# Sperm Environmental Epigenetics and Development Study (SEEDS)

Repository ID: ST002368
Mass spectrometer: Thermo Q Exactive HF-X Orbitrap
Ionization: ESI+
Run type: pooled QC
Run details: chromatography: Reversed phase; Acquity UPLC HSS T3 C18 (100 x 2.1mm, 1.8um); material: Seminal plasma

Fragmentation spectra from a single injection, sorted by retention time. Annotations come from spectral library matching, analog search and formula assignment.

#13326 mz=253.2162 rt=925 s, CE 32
57.070 81 C4H9+ (C12H20O2 lost)
71.086 81 C5H11+ (C11H18O2 lost)
81.070 69 C6H9+ (C10H20O2 lost)
95.086 49 C7H11+ (C9H18O2 lost)
98.984 43
109.101 53 C8H13+ (C8H16O2 lost)
123.117 57 C9H15+ (C7H14O2 lost)
141.055 35
141.127 100 C9H17O+ (C7H12O lost)
197.117 86
Interpretation: Ion formula C16H29O2+; adduct and structure open.

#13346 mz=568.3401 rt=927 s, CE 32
60.081 4 C3H10N+
71.073 1
80.948 1
86.096 20 C5H12N+
104.107 74 C5H14NO+
125.000 11 C2H6O4P+
164.920 1
184.073 100 C5H15NO4P+
550.332 5
568.341 18 C30H51NO7P+ (precursor)
Interpretation: lysophosphatidylcholine; LPC 22:6; C30H50NO7P; [M+H]+.

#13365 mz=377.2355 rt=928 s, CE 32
57.070 16 C4H9+
71.086 18 C5H11+
73.029 28 C3H5O2+
85.101 11 C6H13+
87.044 12 C4H7O2+
105.001 51 C3H5O2S+
119.016 100 C4H7O2S+
137.026 9
191.038 15 C7H11O4S+ (C12H26O lost)
349.405 7
Interpretation: C19H37O5S+; most likely C19H36O5S as [M+H]+. No structure assigned.

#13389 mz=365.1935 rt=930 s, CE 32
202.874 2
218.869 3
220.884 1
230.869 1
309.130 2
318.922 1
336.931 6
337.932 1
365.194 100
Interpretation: Unknown.

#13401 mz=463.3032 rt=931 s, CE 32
111.042 1 C4H8NaO2+
127.037 2 C4H8NaO3+
171.062 1 C6H12NaO4+
199.096 1 C10H15O4+
215.090 1 C8H16NaO5+
337.161 1
377.191 1
463.303 100 C25H44NaO6+ (precursor)
Interpretation: C25H44NaO6+; most likely C25H44O6 as [M+Na]+. No structure assigned.
Chance of each structure for C25H44O6 [M+Na]+: CCCCCCC(C)(C)c1ccc(OCCOCCOCCOCCOCCO)cc1 0.23 | CCC(C)(C)CC(C)(C)c1ccc(OCCOCCOCCOCCOCCO)cc1 (in silico) 0.03 | none of these 0.74

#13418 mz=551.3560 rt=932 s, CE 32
111.042 2 C4H8NaO2+
127.037 2 C4H8NaO3+
137.827 1
155.068 1 C6H12NaO3+
171.063 1 C6H12NaO4+
199.094 2 C8H16NaO4+
287.144 1
425.219 1
465.246 2 C23H38NaO8+ (C6H14 lost)
551.356 100 C29H52NaO8+ (precursor)
Interpretation: C29H52NaO8+; most likely C29H52O8 as [M+Na]+. No structure assigned. Class: Benzene and substituted derivatives.
Chance of each structure for C29H52O8 [M+Na]+: CCCCCCC(C)(C)c1ccc(OCCOCCOCCOCCOCCOCCOCCO)cc1 0.48 | CCC(C)(C)CC(C)(C)c1ccc(OCCOCCOCCOCCOCCOCCOCCO)cc1 (in silico) 0.03 | none of these 0.49

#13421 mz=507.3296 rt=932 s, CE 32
111.042 1 C4H8NaO2+
127.037 2 C4H8NaO3+
155.068 2 C6H12NaO3+
171.063 2 C6H12NaO4+
243.121 1 C10H20NaO5+
381.186 1
421.220 2 C21H34NaO7+ (C6H14 lost)
507.329 100 C27H48NaO7+ (precursor)
Interpretation: C27H48NaO7+; most likely C27H48O7 as [M+Na]+. No structure assigned. Class: Benzene and substituted derivatives.
Chance of each structure for C27H48O7 [M+Na]+: CCCCCCC(C)(C)c1ccc(OCCOCCOCCOCCOCCOCCO)cc1 0.48 | CCC(C)(C)CC(C)(C)c1ccc(OCCOCCOCCOCCOCCOCCO)cc1 (in silico) 0.03 | none of these 0.49

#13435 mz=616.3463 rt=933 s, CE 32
122.060 12 C7H8NO+
140.071 14 C7H10NO2+
152.071 9 C8H10NO2+
170.081 21 C8H12NO3+
188.092 100 C8H14NO4+
206.103 16 C8H16NO5+
220.037 13 C7H11NO5P+
313.274 86 C19H37O3+
514.294 11 C26H45NO7P+ (CH10O5 lost)
532.303 21 C26H47NO8P+ (CH8O4 lost)
Interpretation: C27H55NO12P+; most likely C27H54NO12P as [M+H]+. No structure assigned. Class: Glycerophospholipids.
Chance of each structure for C27H54NO12P [M+H]+: CCCCCCCCCCCCCCCC(=O)OCC(O)COP(=O)(O)OCCNCC1(O)OCC(O)C(O)C1O 0.24 | CCCCCCCCCCCCCCCC(=O)OC(CO)COP(=O)(O)OCCNCC1(O)OCC(O)C(O)C1O 0.09 | none of these 0.67

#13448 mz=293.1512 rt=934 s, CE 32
143.047 100 C8H8NaO+ (C10H14O lost)
202.873 1
263.104 3
293.151 2 C18H22NaO2+ (precursor)
Interpretation: Ion formula C18H22NaO2+; adduct and structure open. This ion alone may not settle the call.

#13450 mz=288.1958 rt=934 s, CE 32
57.070 23 C4H9+
70.065 20
71.086 17 C5H11+
85.101 8 C6H13+
88.076 55
106.086 100
107.049 8 C7H7O+ (C11H19NO lost)
119.086 46 C9H11+ (C9H15NO2 lost)
135.081 17 C9H11O+ (C9H15NO lost)
270.279 20
Interpretation: Ion formula C18H26NO2+; adduct and structure open.

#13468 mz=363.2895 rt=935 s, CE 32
67.054 22 C5H7+
69.070 10 C5H9+
79.054 11 C6H7+
81.070 27 C6H9+
93.070 21 C7H9+
95.086 26 C7H11+
107.085 13 C8H11+
109.101 11 C8H13+
121.101 10 C9H13+
363.290 100 C23H39O3+ (precursor)
Interpretation: Ion formula C23H39O3+; adduct and structure open.

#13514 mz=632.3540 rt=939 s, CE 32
86.096 33 C5H12N+
87.044 4 C4H7O2+
104.107 4 C5H14NO+
146.982 29 C2H5NaO4P+
317.039 4
427.303 3
441.238 5
449.288 100 C24H42NaO6+ (C5H14NO4P lost)
573.280 63 C26H47NaO10P+ (C3H9N lost)
632.354 45 C29H56NNaO10P+ (precursor)
Interpretation: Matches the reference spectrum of PC 21:1;O2: C29H56NO10P, ion [M+Na]+. Only the total of carbons and double bonds is known.

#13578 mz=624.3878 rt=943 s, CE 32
60.081 2
86.096 9 C5H12N+
104.107 1
125.000 6 C2H6O4P+
184.073 100 C5H15NO4P+
188.092 2
339.291 1
624.386 6 C30H59NO10P+ (precursor)
Interpretation: Ion formula C30H59NO10P+; adduct and structure open. Class: Glycerophospholipids.

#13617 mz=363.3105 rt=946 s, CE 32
57.070 26 C4H9+
71.086 20 C5H11+
80.948 8
85.102 19 C6H13+
89.060 100
133.086 53
177.113 11
195.124 32 C8H19O5+ (C12H24 lost)
334.935 10
363.310 73 C20H43O5+ (precursor)
Interpretation: Formula C20H42O5, ion [M+H]+. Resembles 3,6,9,12-Tetraoxatetracosan-1-ol (CCCCCCCCCCCCOCCOCCOCCOCCO) but not peak for peak; possibly an isomer. Chain isomers are possible.

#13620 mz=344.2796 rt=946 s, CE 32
74.060 14 C3H8NO+
88.076 18 C4H10NO+
106.050 100 C3H8NO3+
134.082 25 C5H12NO3+
202.873 21
220.885 14
255.231 48 C16H31O2+ (C3H7NO2 lost)
278.944 25
296.952 65
314.961 30
Interpretation: Ion formula C19H38NO4+; adduct and structure open. Class: Carboxylic acids and derivatives.

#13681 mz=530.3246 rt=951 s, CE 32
67.054 10 C5H7+
79.055 5 C6H7+
81.070 9 C6H9+
91.054 6 C7H7+
93.070 10 C7H9+
95.086 7 C7H11+
104.107 15 C5H14NO+
107.085 6 C8H11+
184.073 17 C5H15NO4P+
389.305 100 C25H41O3+ (C2H8NO4P lost)
Interpretation: Ion formula C27H49NO7P+; adduct and structure open. Class: Glycerophospholipids.

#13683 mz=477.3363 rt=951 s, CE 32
71.085 1
84.080 2
112.099 8
131.118 3
164.036 1
192.057 3
221.096 14
239.106 100
283.264 12 C18H35O2+ (C6H14N2O3S lost)
477.335 39 C24H49N2O5S+ (precursor)
Interpretation: C24H49N2O5S+; most likely C24H48N2O5S as [M+H]+. No structure assigned.
Chance of each structure for C24H48N2O5S [M+H]+: CCCCCCCCCCCCCCCC(=O)OCCN1CCN(CCS(=O)(=O)O)CC1 (in silico) 0.23 | none of these 0.77

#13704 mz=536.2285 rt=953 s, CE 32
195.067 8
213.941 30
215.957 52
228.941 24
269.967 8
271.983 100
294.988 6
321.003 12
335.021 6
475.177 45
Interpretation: No confident match or formula.

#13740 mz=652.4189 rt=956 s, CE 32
60.081 2
86.096 10 C5H12N+
88.076 1
104.107 1
125.000 6 C2H6O4P+
184.073 100 C5H15NO4P+
184.106 2
184.132 1
270.279 4
Interpretation: Ion formula C32H63NO10P+; adduct and structure open.

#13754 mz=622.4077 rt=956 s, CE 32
71.085 2
82.945 3
86.096 9 C5H12N+
125.000 6 C2H6O4P+
184.074 100 C5H15NO4P+
184.108 3
213.179 3
216.270 3
312.345 3
333.395 3
Interpretation: C31H61NO9P+; most likely C31H61NO9P as [M]+. No structure assigned.
